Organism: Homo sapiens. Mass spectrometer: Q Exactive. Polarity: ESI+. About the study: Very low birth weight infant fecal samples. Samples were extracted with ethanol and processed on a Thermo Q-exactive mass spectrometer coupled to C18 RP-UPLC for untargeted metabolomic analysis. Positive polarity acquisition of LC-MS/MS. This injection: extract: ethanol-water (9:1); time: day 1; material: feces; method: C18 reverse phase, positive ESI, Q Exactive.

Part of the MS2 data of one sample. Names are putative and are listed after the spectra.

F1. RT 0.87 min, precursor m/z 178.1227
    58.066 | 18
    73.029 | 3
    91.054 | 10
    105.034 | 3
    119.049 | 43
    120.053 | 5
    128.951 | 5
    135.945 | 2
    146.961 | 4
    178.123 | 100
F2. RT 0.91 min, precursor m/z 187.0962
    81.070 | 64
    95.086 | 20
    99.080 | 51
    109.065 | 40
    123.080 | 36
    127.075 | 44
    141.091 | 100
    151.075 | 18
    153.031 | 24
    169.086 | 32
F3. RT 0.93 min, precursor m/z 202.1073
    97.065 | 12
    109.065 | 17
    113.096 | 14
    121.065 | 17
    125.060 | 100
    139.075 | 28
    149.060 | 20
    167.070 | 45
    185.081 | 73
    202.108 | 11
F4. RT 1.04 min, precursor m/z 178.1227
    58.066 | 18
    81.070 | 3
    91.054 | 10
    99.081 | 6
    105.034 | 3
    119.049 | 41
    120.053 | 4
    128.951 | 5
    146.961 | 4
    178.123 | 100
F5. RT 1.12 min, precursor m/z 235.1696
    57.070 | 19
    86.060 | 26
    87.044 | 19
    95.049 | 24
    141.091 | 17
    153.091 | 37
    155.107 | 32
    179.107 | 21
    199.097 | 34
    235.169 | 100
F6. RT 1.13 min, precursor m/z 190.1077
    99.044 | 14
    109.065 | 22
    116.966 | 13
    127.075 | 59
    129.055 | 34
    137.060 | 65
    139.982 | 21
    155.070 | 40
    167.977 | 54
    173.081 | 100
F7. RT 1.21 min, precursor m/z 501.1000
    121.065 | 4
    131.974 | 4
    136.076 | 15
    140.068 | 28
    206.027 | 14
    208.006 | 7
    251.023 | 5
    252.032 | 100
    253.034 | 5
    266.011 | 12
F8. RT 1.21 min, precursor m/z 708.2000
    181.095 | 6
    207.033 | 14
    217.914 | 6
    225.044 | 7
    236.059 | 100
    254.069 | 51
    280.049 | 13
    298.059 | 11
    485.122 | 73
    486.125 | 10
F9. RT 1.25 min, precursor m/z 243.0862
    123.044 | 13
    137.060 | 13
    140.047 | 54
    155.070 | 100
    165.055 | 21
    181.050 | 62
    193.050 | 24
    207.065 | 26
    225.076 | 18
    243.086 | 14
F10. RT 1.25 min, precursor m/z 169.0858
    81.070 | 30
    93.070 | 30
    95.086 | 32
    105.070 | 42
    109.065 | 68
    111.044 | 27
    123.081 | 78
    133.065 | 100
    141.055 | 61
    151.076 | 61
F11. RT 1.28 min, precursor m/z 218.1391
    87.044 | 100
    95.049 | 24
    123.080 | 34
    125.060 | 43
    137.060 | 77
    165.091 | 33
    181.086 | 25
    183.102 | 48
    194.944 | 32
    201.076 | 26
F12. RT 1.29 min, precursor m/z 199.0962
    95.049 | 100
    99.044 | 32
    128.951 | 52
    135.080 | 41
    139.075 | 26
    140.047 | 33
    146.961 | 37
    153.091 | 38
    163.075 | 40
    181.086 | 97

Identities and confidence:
F1 (178.1227): The ion is C11H16NO+. May be an in-source fragment.
Assigned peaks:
  m/z 58.066 C3H8N+
  m/z 91.054 C7H7+
  m/z 105.034 C7H5O+
  m/z 119.049 C8H7O+
  m/z 178.123 C11H16NO+ (precursor)
F2 (187.0962): The ion is C9H15O4+.
Assigned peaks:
  m/z 81.070 C6H9+
  m/z 95.086 C7H11+
  m/z 99.080 C6H11O+
  m/z 109.065 C7H9O+
  m/z 123.080 C8H11O+
  m/z 127.075 C7H11O2+
  m/z 141.091 C8H13O2+
  m/z 151.075 C9H11O2+
  m/z 169.086 C9H13O3+
F3 (202.1073): The ion is C9H16NO4+. May be an in-source fragment. (p = 1.00).
Assigned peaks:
  m/z 97.065 C6H9O+
  m/z 109.065 C7H9O+
  m/z 113.096 C7H13O+
  m/z 121.065 C8H9O+
  m/z 125.060 C7H9O2+
  m/z 139.075 C8H11O2+
  m/z 149.060 C9H9O2+
  m/z 167.070 C9H11O3+
  m/z 185.081 C9H13O4+
  m/z 202.108 C9H16NO4+ (precursor)
F4 (178.1227): The ion is C11H16NO+. (p = 1.00).
Assigned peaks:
  m/z 58.066 C3H8N+
  m/z 81.070 C6H9+
  m/z 91.054 C7H7+
  m/z 99.081 C6H11O+
  m/z 105.034 C7H5O+
  m/z 119.049 C8H7O+
  m/z 178.123 C11H16NO+ (precursor)
Possible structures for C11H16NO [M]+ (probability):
  (3-formylphenyl)methyl-trimethylazanium, C[N+](C)(C)Cc1cccc(C=O)c1 34%
  (2-formylphenyl)methyl-trimethylazanium, C[N+](C)(C)Cc1ccccc1C=O 27%
  trimethyl(phenacyl)azanium, C[N+](C)(C)CC(=O)c1ccccc1 16%
  (4-formylphenyl)methyl-trimethylazanium, C[N+](C)(C)Cc1ccc(C=O)cc1 4%
  something else 19%
F5 (235.1696): C15H23O2+; most likely C15H22O2 as [M+H]+. No structure assigned.
Assigned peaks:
  m/z 57.070 C4H9+
  m/z 87.044 C4H7O2+
  m/z 95.049 C6H7O+
  m/z 141.091 C8H13O2+
  m/z 153.091 C9H13O2+
  m/z 155.107 C9H15O2+
  m/z 179.107 C11H15O2+
  m/z 235.169 C15H23O2+ (precursor)
Possible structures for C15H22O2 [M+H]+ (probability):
  3,5-Di-tert-butylsalicylaldehyde, CC(C)(C)c1cc(C=O)c(O)c(C(C)(C)C)c1 7%
  3,5-Ditert-butyl-4-hydroxybenzaldehyde, CC(C)(C)c1cc(C=O)cc(C(C)(C)C)c1O 5%
  something else 88%
F6 (190.1077): C8H16NO4+; most likely C8H12O4 as [M+NH4]+. No structure assigned.
Assigned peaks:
  m/z 99.044 C5H7O2+
  m/z 109.065 C7H9O+
  m/z 127.075 C7H11O2+
  m/z 129.055 C6H9O3+
  m/z 137.060 C8H9O2+
  m/z 155.070 C8H11O3+
  m/z 173.081 C8H13O4+
F7 (501.1000): Not annotated.
F8 (708.2000): No confident match or formula.
F9 (243.0862): C11H15O6+; most likely C11H14O6 as [M+H]+. No structure assigned. Likely class: Organooxygen compounds. (p = 0.99).
Assigned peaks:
  m/z 123.044 C7H7O2+
  m/z 137.060 C8H9O2+
  m/z 140.047 C7H8O3+•
  m/z 155.070 C8H11O3+
  m/z 165.055 C9H9O3+
  m/z 181.050 C9H9O4+
  m/z 193.050 C10H9O4+
  m/z 207.065 C11H11O4+
  m/z 225.076 C11H13O5+
  m/z 243.086 C11H15O6+ (precursor)
Possible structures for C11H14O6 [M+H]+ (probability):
  2,3-dihydroxy-1-(4-hydroxy-3,5-dimethoxyphenyl)propan-1-one, COc1cc(C(=O)C(O)CO)cc(OC)c1O 48%
  methyl 2-hydroxy-2-(4-hydroxy-3,5-dimethoxyphenyl)acetate, COC(=O)C(O)c1cc(OC)c(O)c(OC)c1 4%
  something else 48%
F10 (169.0858): C9H13O3+; most likely C9H12O3 as [M+H]+. No structure assigned. (p = 0.93).
Assigned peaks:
  m/z 81.070 C6H9+
  m/z 93.070 C7H9+
  m/z 95.086 C7H11+
  m/z 105.070 C8H9+
  m/z 109.065 C7H9O+
  m/z 111.044 C6H7O2+
  m/z 123.081 C8H11O+
  m/z 133.065 C9H9O+
  m/z 141.055 C7H9O3+
  m/z 151.076 C9H11O2+
F11 (218.1391): C10H20NO4+; most likely C10H16O4 as [M+NH4]+. No structure assigned.
Assigned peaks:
  m/z 87.044 C4H7O2+
  m/z 95.049 C6H7O+
  m/z 123.080 C8H11O+
  m/z 125.060 C7H9O2+
  m/z 137.060 C8H9O2+
  m/z 165.091 C10H13O2+
  m/z 183.102 C10H15O3+
F12 (199.0962): C10H15O4+; most likely C10H14O4 as [M+H]+. No structure assigned.
Assigned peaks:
  m/z 95.049 C6H7O+
  m/z 99.044 C5H7O2+
  m/z 135.080 C9H11O+
  m/z 139.075 C8H11O2+
  m/z 140.047 C7H8O3+•
  m/z 153.091 C9H13O2+
  m/z 163.075 C10H11O2+
  m/z 181.086 C10H13O3+
